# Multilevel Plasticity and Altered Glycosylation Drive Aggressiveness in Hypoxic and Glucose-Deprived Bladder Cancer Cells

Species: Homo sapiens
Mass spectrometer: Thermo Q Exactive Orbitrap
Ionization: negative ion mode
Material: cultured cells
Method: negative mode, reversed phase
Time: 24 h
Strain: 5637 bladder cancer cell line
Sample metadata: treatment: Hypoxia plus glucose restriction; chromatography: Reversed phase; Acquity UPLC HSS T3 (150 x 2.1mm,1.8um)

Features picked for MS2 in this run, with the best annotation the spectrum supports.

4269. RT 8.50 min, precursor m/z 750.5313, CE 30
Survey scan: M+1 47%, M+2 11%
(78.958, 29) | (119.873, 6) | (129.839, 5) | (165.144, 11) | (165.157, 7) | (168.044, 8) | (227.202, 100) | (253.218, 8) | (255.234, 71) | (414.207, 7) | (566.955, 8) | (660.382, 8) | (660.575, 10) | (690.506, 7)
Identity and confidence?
phosphatidylcholine; PC 14:0_16:0; C38H76NO8P; [M+HCOO]-.
Annotated peaks: m/z 168.044 C4H11NO4P-; m/z 227.202 C14H27O2-; m/z 253.218 C16H29O2-; m/z 255.234 C16H31O2-

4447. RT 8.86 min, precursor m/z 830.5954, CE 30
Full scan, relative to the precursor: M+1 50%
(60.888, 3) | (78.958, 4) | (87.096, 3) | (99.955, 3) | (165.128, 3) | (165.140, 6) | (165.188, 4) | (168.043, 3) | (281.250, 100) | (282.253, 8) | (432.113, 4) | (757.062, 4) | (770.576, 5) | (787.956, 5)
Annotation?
Fragments are those of a phosphatidylcholine. Mass fits PC 18:1_18:1, C44H84NO8P, as [M+HCOO]-.
Annotated peaks: m/z 281.250 C18H33O2-; m/z 770.576 C43H81NO8P- (C2H4O2 lost)

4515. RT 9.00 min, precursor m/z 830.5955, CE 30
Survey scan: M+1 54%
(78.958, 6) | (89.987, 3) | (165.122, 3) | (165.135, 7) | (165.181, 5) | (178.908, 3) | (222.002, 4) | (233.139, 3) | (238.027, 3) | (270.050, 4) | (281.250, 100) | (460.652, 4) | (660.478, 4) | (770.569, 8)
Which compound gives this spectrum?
Fragments are those of a phosphatidylcholine. Mass fits PC 18:1_18:1, C44H84NO8P, as [M+HCOO]-.
Annotated peaks: m/z 281.250 C18H33O2-

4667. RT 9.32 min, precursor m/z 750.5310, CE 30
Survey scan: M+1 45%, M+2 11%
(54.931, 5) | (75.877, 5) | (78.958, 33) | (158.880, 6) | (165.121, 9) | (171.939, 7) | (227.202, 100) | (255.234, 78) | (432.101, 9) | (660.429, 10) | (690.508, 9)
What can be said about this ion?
Level 3: PC 14:0_16:0 | C38H76NO8P | [M+HCOO]-.
Annotated peaks: m/z 227.202 C14H27O2-; m/z 255.234 C16H31O2-; m/z 690.508 C37H73NO8P- (C2H4O2 lost)

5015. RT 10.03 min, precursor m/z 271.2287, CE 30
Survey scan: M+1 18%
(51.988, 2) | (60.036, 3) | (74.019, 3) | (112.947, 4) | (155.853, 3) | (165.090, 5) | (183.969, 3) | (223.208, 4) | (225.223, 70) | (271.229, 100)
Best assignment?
Composition C16H31O3-; not identified further. Likely class: Fatty Acyls. (p = 0.96).
Annotated peaks: m/z 223.208 C15H27O- (CH4O2 lost); m/z 225.223 C15H29O- (CH2O2 lost); m/z 271.229 precursor

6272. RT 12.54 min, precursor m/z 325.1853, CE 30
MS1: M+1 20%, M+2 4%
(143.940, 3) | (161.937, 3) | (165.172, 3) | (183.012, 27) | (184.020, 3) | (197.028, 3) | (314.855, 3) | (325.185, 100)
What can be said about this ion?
C18H29O3S-; most likely C18H30O3S as [M-H]-. No structure assigned. Likely class: Benzene and substituted derivatives. (p = 0.95).
Possible structures for C18H30O3S [M-H]- (probability): 4-dodecan-6-ylbenzenesulfonic acid, CCCCCCC(CCCCC)c1ccc(S(=O)(=O)O)cc1 (0.24); 4-dodecan-3-ylbenzenesulfonic acid, CCCCCCCCCC(CC)c1ccc(S(=O)(=O)O)cc1 (0.13); 4-dodecan-5-ylbenzenesulfonic acid, CCCCCCCC(CCCC)c1ccc(S(=O)(=O)O)cc1 (0.11); Dodecylbenzenesulfonic acid, CCCCCCCCCCCCc1ccc(S(=O)(=O)O)cc1 (0.05); 4-dodecan-4-ylbenzenesulfonic acid, CCCCCCCCC(CCC)c1ccc(S(=O)(=O)O)cc1 (0.04); other (0.43)
Annotated peaks: m/z 183.012 C8H7O3S- (C10H22 lost); m/z 197.028 C9H9O3S- (C9H20 lost); m/z 325.185 precursor

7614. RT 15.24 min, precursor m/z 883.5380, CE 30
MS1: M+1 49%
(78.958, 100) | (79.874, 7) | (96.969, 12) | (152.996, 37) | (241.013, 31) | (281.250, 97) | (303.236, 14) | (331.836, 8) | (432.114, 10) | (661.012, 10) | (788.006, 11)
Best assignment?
[M-H]- of PI 18:1_20:4, C47H81O13P (rule-based lipid annotation).
Annotated peaks: m/z 152.996 C3H6O5P-; m/z 241.013 C6H10O8P-; m/z 281.250 C18H33O2-

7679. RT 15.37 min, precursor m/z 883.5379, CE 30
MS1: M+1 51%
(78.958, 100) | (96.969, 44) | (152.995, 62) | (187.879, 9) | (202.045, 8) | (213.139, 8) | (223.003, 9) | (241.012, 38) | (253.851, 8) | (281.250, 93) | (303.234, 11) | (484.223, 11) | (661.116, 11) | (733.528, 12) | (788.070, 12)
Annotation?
PI 18:1_20:4, C47H81O13P, [M-H]-; phosphatidylinositol by its class-specific fragments. Chain lengths come from the fragments; sn-positions and double-bond positions are open.
Annotated peaks: m/z 223.003 C6H8O7P-; m/z 241.012 C6H10O8P-; m/z 281.250 C18H33O2-; m/z 303.234 C20H31O2-
